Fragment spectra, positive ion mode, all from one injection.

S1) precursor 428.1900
strong (>30%): 273.1126 287.1279 [C17H19O4+] 301.1432 [C18H21O4+] 315.1226 [C18H19O5+] 329.1382 [C19H21O5+ (loss of CH9NO4)] 333.1337 [C18H21O6+ (loss of C2H9NO3)] 347.1494 [C19H23O6+ (loss of CH7NO3)] 351.1448 [C18H23O7+ (loss of C2H7NO2)] 361.1288 [C19H21O7+ (loss of CH9NO2)] 365.1602 [C19H25O7+ (loss of CH5NO2)] 375.1440 [C20H23O7+ (loss of 2 H2O + NH3)] 379.1399 [C19H23O8+ (loss of CH7NO)] 393.1554 [C20H25O8+ (loss of H2O + NH3)] 411.1677
medium (5-30%): 241.1230 269.1176 [C17H17O3+] 305.1385 [C17H21O5+] 343.1177 [C19H19O6+ (loss of CH11NO3)]
Interpretation: Likely formula C20H26O9 ([M+NH4]+, ion C20H30NO9+). Confidence 0.98. It comes off at 321 s.

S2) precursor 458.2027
strong (>30%): 113.0598 [C6H9O2+] 117.0547 [C5H9O3+] 127.0755 [C7H11O2+] 345.1336 [C19H21O6+] 377.1614 405.1538 [C21H25O8+ (loss of 2 H2O + NH3)] 423.1710
medium (5-30%): 89.0599 [C4H9O2+] 157.0862 [C8H13O3+] 299.1278 [C18H19O4+] 303.1225 317.1386 [C18H21O5+] 327.1228 [C19H19O5+] 359.1493 [C20H23O6+ (loss of CH9NO4)] 363.1455 [C19H23O7+ (loss of C2H9NO3)] 373.1282 [C20H21O7+ (loss of CH11NO3)] 391.1393 [C20H23O8+ (loss of CH9NO2)] 409.1505 [C20H25O9+ (loss of CH7NO)]
Interpretation: Likely formula C21H28O10 ([M+NH4]+, ion C21H32NO10+). Confidence 0.97. It comes off at 321 s.

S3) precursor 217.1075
strong (>30%): 97.0649 [C6H9O+] 125.0599 [C7H9O2+ (loss of C3H8O3)] 153.0548 [C8H9O3+ (loss of C2H8O2)]
medium (5-30%): 111.0441 [C6H7O2+] 143.0705 [C7H11O3+ (loss of C3H6O2)] 157.0863 [C8H13O3+ (loss of C2H4O2)] 185.0812 [C9H13O4+ (loss of CH4O)]
weak (<5%): 79.0544 83.0494 107.0856 121.1012 157.1011 171.0652 171.1167
Interpretation: Likely formula C10H16O5 ([M+H]+, ion C10H17O5+). Confidence 0.98. It comes off at 322 s.
Chance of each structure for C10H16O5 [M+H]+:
  dimethyl 4-oxooctanedioate, COC(=O)CCCC(=O)CCC(=O)OC, p=0.06
  dimethyl 3-acetylhexanedioate, COC(=O)CCC(CC(=O)OC)C(C)=O, p=0.04
  none of these, p=0.90

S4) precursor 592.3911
strong (>30%): 89.0598 [C4H9O2+] 99.0805 [C6H11O+] 133.0860 [C6H13O3+]
medium (5-30%): 81.0701 [C6H9+] 87.0442 [C4H7O2+] 143.1068 [C8H15O2+] 177.1123 [C8H17O4+] 187.1331 [C10H19O3+] 575.3642 [C26H55O13+ (loss of NH3)]
weak (<5%): 83.0857 107.0704 [C4H11O3+] 131.0705 151.0966 231.1592 [C12H23O4+] 239.1490 [C10H23O6+] 283.1753 [C12H27O7+]
Interpretation: Likely formula C26H54O13 ([M+NH4]+, ion C26H58NO13+). Confidence 0.99. It comes off at 323 s.

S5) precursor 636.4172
strong (>30%): 89.0598 [C4H9O2+] 99.0806 [C6H11O+] 133.0860 [C6H13O3+]
medium (5-30%): 81.0702 [C6H9+] 87.0443 [C4H7O2+] 131.0708 [C6H11O3+] 143.1067 [C8H15O2+] 177.1126 [C8H17O4+] 187.1334 [C10H19O3+] 619.3898 [C28H59O14+ (loss of NH3)]
weak (<5%): 107.0703 [C4H11O3+] 447.3457
Interpretation: Likely formula C28H58O14 ([M+NH4]+, ion C28H62NO14+). Confidence 0.98. It comes off at 326 s.

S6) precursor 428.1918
strong (>30%): 87.0443 [C4H7O2+] 89.0599 [C4H9O2+] 99.0442 [C5H7O2+] 117.0547 [C5H9O3+] 287.1279 [C17H19O4+] 301.1434 [C18H21O4+] 305.1382 [C17H21O5+] 315.1226 [C18H19O5+] 329.1383 [C19H21O5+ (loss of CH9NO4)] 333.1338 [C18H21O6+ (loss of C2H9NO3)] 347.1493 [C19H23O6+ (loss of CH7NO3)] 361.1289 [C19H21O7+ (loss of CH9NO2)] 361.1853 [C17H29O8+ (loss of C3HNO)] 365.1598 [C19H25O7+ (loss of CH5NO2)] 375.1436 [C20H23O7+ (loss of 2 H2O + NH3)] 379.1397 [C19H23O8+ (loss of CH7NO)] 393.1543 [C20H25O8+ (loss of H2O + NH3)] 411.1666 [C20H27O9+ (loss of NH3)]
Interpretation: Likely formula C20H26O9 ([M+NH4]+, ion C20H30NO9+). Confidence 0.98. It comes off at 327 s.

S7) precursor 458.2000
strong (>30%): 117.0547 [C5H9O3+] 127.0755 [C7H11O2+] 157.0863 [C8H13O3+] 423.1708
medium (5-30%): 87.0442 [C4H7O2+] 89.0599 [C4H9O2+] 133.0861 [C6H13O3+] 201.1123 [C10H17O4+] 299.1275 [C18H19O4+] 345.1337 [C19H21O6+] 359.1490 [C20H23O6+ (loss of CH9NO4)] 363.1441 [C19H23O7+ (loss of C2H9NO3)] 373.1279 [C20H21O7+ (loss of CH11NO3)] 377.1621 391.1377 [C20H23O8+ (loss of CH9NO2)] 405.1538 [C21H25O8+ (loss of 2 H2O + NH3)] 409.1520 441.1803
Interpretation: Likely formula C21H28O10 ([M+NH4]+, ion C21H32NO10+). Confidence 0.97. It comes off at 327 s.

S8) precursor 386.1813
strong (>30%): 250.1076 [C13H16NO4+] 351.1444 [C18H23O7+ (loss of H2O + NH3)] 368.1711 [C18H26NO7+ (loss of H2O)]
medium (5-30%): 222.1129 [C12H16NO3+] 245.1174 [C15H17O3+] 259.1332 [C16H19O3+] 273.1125 [C16H17O4+] 280.1182 [C14H18NO5+] 287.1281 [C17H19O4+ (loss of CH9NO4)] 291.1229 [C16H19O5+ (loss of C2H9NO3)] 305.1383 [C17H21O5+ (loss of CH7NO3)] 319.1177 [C17H19O6+ (loss of CH9NO2)] 323.1493 [C17H23O6+ (loss of CH5NO2)] 333.1333 [C18H21O6+ (loss of 2 H2O + NH3)] 333.1704 337.1286 [C17H21O7+ (loss of CH7NO)] 354.1563 [C17H24NO7+ (loss of CH4O)] 369.1550 [C18H25O8+ (loss of NH3)]
Interpretation: The ion is C18H28NO8+. Confidence 1.00. It comes off at 328 s.

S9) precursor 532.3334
strong (>30%): 89.0599 [C4H9O2+] 101.0599 [C5H9O2+] 133.0861 [C6H13O3+]
medium (5-30%): 87.0442 [C4H7O2+] 99.0442 [C5H7O2+] 113.0598 [C6H9O2+] 117.0548 [C5H9O3+] 177.1124 [C8H17O4+] 483.2810 [C22H43O11+ (loss of CH7NO)]
weak (<5%): 99.0804 131.0707 [C6H11O3+] 447.3477 515.3050
Interpretation: Likely formula C23H46O12 ([M+NH4]+, ion C23H50NO12+). Confidence 0.95. It comes off at 329 s.
Chance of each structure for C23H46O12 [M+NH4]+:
  COC(=O)CCCOCCOCCOCCOCCOCCOCCOCCOCCOCCO (in silico), p=0.04
  CCOC(=O)CCOCCOCCOCCOCCOCCOCCOCCOCCOCCO, p=0.04
  OCCOCCOCCOCCOCCOCCOCCOCCOCCOCCOCC1CO1, p=0.03
  none of these, p=0.89

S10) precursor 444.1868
strong (>30%): 99.0806 [C6H11O+] 117.0548 [C5H9O3+]
medium (5-30%): 81.0701 [C6H9+] 87.0443 [C4H7O2+] 89.0599 [C4H9O2+] 133.0860 [C6H13O3+] 187.1331 [C10H19O3+] 223.1178 [C9H19O6+] 303.1227 [C17H19O5+] 331.1180 [C18H19O6+] 349.1290 [C18H21O7+ (loss of C2H9NO3)] 363.1444 [C19H23O7+ (loss of CH7NO3)] 377.1240 [C19H21O8+ (loss of CH9NO2)] 381.1555 [C19H25O8+ (loss of CH5NO2)] 391.1332 409.1448 427.1560 427.2507
Interpretation: Likely formula C20H26O10 ([M+NH4]+, ion C20H30NO10+). Confidence 0.97. It comes off at 329 s.

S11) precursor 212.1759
strong (>30%): 152.1434 [C10H18N+ (loss of CH4N2O)] 170.1540 [C10H20NO+ (loss of CH2N2)] 212.1759 [precursor]
Interpretation: Likely formula C11H21N3O ([M+H]+, ion C11H22N3O+). Confidence 0.82. It comes off at 330 s.

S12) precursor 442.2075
strong (>30%): 81.0354 89.0598 [C4H9O2+] 99.0441 [C5H7O2+] 117.0548 [C5H9O3+] 283.1326 [C18H19O3+] 301.1432 [C18H21O4+] 315.1225 [C18H19O5+] 329.1383 [C19H21O5+] 343.1542 [C20H23O5+ (loss of CH9NO4)] 347.1124 [C18H19O7+ (loss of C3H13NO2)] 347.1498 [C19H23O6+ (loss of C2H9NO3)] 361.1273 [C19H21O7+ (loss of C2H11NO2)] 361.1652 [C20H25O6+ (loss of CH7NO3)] 375.1464 379.1347 389.1616 407.1316 407.1712 [C21H27O8+ (loss of H2O + NH3)]
Interpretation: Likely formula C21H28O9 ([M+NH4]+, ion C21H32NO9+). Confidence 0.96. It comes off at 331 s.

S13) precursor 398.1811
strong (>30%): 303.1225 [C17H19O5+ (loss of C2H9NO3)] 317.1385 [C18H21O5+ (loss of CH7NO3)] 335.1489 [C18H23O6+ (loss of CH5NO2)] 345.1333 [C19H21O6+ (loss of 2 H2O + NH3)] 363.1437 [C19H23O7+ (loss of H2O + NH3)] 381.1541 [C19H25O8+ (loss of NH3)]
medium (5-30%): 257.1176 [C16H17O3+] 271.1327 [C17H19O3+] 275.1277 [C16H19O4+] 285.1122 [C17H17O4+] 289.1432 [C17H21O4+] 299.1272 [C18H19O4+ (loss of CH9NO4)] 321.1333 [C17H21O6+ (loss of C2H7NO2)] 331.1180 [C18H19O6+ (loss of CH9NO2)] 345.1707 349.1286 [C18H21O7+ (loss of CH7NO)] 363.1815 398.1820 [precursor]
Interpretation: Likely formula C19H24O8 ([M+NH4]+, ion C19H28NO8+). Confidence 0.98. It comes off at 332 s.

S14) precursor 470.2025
strong (>30%): 311.1279 [C19H19O4+] 315.1228 329.1386 [C19H21O5+] 357.1337 [C20H21O6+] 371.1483 [C21H23O6+ (loss of CH9NO4)] 375.1446 [C20H23O7+ (loss of C2H9NO3)] 389.1597 [C21H25O7+ (loss of CH7NO3)] 403.1381 [C21H23O8+ (loss of CH9NO2)] 407.1728 417.1494 421.1491 [C21H25O9+ (loss of CH7NO)] 435.1641 [C22H27O9+ (loss of H2O + NH3)] 453.1790
medium (5-30%): 269.1176 283.1330 297.1120 343.1548 [C20H23O5+] 447.3471
Interpretation: Likely formula C22H28O10 ([M+NH4]+, ion C22H32NO10+). Confidence 0.96. It comes off at 332 s.

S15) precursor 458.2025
strong (>30%): 89.0598 [C4H9O2+] 117.0547 [C5H9O3+] 127.0755 [C7H11O2+] 299.1276 [C18H19O4+] 303.1221 317.1386 [C18H21O5+] 327.1226 [C19H19O5+] 331.1175 [C18H19O6+] 345.1334 [C19H21O6+] 359.1494 [C20H23O6+ (loss of CH9NO4)] 363.1448 [C19H23O7+ (loss of C2H9NO3)] 373.1282 [C20H21O7+ (loss of CH11NO3)] 377.1605 [C20H25O7+ (loss of CH7NO3)] 387.1388 391.1388 [C20H23O8+ (loss of CH9NO2)] 405.1531 409.1514 423.1664 [C21H27O9+ (loss of H2O + NH3)]
Interpretation: Likely formula C21H28O10 ([M+NH4]+, ion C21H32NO10+). Confidence 0.95. It comes off at 333 s.

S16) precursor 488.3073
strong (>30%): 89.0599 [C4H9O2+] 99.0805 [C6H11O+] 117.0548 [C5H9O3+]
medium (5-30%): 81.0701 [C6H9+] 87.0442 [C4H7O2+] 133.0861 [C6H13O3+] 161.0812 [C7H13O4+] 187.1332 [C10H19O3+] 315.1231 375.1449 393.1570 403.1365 407.1747 421.1507 435.1631 439.1617 453.1743 471.2802 [C21H43O11+ (loss of NH3)]
Interpretation: Likely formula C21H42O11 ([M+NH4]+, ion C21H46NO11+). Confidence 0.90. It comes off at 340 s.

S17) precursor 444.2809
strong (>30%): 81.0702 [C6H9+] 89.0599 [C4H9O2+] 99.0806 [C6H11O+] 117.0548 [C5H9O3+] 133.0861 [C6H13O3+] 143.1069 [C8H15O2+]
medium (5-30%): 87.0443 [C4H7O2+] 151.0966 [C6H15O4+] 171.1019 [C9H15O3+] 187.1331 [C10H19O3+] 331.1174 349.1287 363.1440 377.1194 391.1825 395.1294 409.1425 427.2525 [C19H39O10+ (loss of NH3)]
Interpretation: Likely formula C19H38O10 ([M+NH4]+, ion C19H42NO10+). Confidence 0.97. It comes off at 340 s.

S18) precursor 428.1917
strong (>30%): 117.0549 [C5H9O3+] 127.0755 [C7H11O2+] 273.1123 287.1281 [C17H19O4+] 301.1433 [C18H21O4+] 315.1230 [C18H19O5+] 329.1389 [C19H21O5+ (loss of CH9NO4)] 333.1335 [C18H21O6+ (loss of C2H9NO3)] 347.1495 [C19H23O6+ (loss of CH7NO3)] 351.1449 [C18H23O7+ (loss of C2H7NO2)] 361.1285 [C19H21O7+ (loss of CH9NO2)] 365.1600 [C19H25O7+ (loss of CH5NO2)] 375.1439 [C20H23O7+ (loss of 2 H2O + NH3)] 379.1393 [C19H23O8+ (loss of CH7NO)] 393.1545 [C20H25O8+ (loss of H2O + NH3)] 411.1659 [C20H27O9+ (loss of NH3)]
medium (5-30%): 89.0599 [C4H9O2+] 231.1022 [C14H15O3+]
Interpretation: Likely formula C20H26O9 ([M+NH4]+, ion C20H30NO9+). Confidence 0.95. It comes off at 341 s.

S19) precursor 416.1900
strong (>30%): 89.0599 [C4H9O2+] 90.0631 115.0755 [C6H11O2+] 116.0788 117.0546 [C5H9O3+] 127.0756 [C7H11O2+] 133.0861 [C6H13O3+] 275.1271 [C16H19O4+] 303.1219 [C17H19O5+] 321.1325 [C17H21O6+ (loss of C2H9NO3)] 331.1168 [C18H19O6+ (loss of CH11NO3)] 335.1481 [C18H23O6+ (loss of CH7NO3)] 349.1276 [C18H21O7+ (loss of CH9NO2)] 353.1589 [C18H25O7+ (loss of CH5NO2)] 363.1431 [C19H23O7+ (loss of 2 H2O + NH3)] 367.1385 [C18H23O8+ (loss of CH7NO)] 367.2211 381.1536 [C19H25O8+ (loss of H2O + NH3)]
Interpretation: Likely formula C19H26O9 ([M+NH4]+, ion C19H30NO9+). Confidence 0.96. It comes off at 341 s.

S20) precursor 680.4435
strong (>30%): 89.0599 [C4H9O2+] 133.0862 [C6H13O3+] 209.2012
medium (5-30%): 81.0700 [C6H9+] 87.0442 [C4H7O2+] 99.0441 [C5H7O2+] 99.0804 [C6H11O+] 111.0437 [C6H7O2+] 143.1069 [C8H15O2+] 173.0969 [C12H13O+] 177.1123 [C8H17O4+] 210.2054 226.1922 231.1587 [C12H23O4+]
weak (<5%): 95.0493 [C6H7O+] 143.0706 [C7H11O3+] 525.2062 663.4143 [C30H63O15+ (loss of NH3)]
Interpretation: Likely formula C30H62O15 ([M+NH4]+, ion C30H66NO15+). Confidence 0.92. It comes off at 343 s.
Chance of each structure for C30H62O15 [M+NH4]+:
  CCC(COCCOCCOCCOCCO)(COCCOCCOCCOCCO)COCCOCCOCCOCCO (in silico), p=0.10
  OCCOCCOCCOCCOCCOCCOCCCCOCCOCCOCCOCCOCCOCCOCCO, p=0.04
  none of these, p=0.86

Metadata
Source given for the study: environmental samples
Mass spectrometer: Q Exactive
Preparation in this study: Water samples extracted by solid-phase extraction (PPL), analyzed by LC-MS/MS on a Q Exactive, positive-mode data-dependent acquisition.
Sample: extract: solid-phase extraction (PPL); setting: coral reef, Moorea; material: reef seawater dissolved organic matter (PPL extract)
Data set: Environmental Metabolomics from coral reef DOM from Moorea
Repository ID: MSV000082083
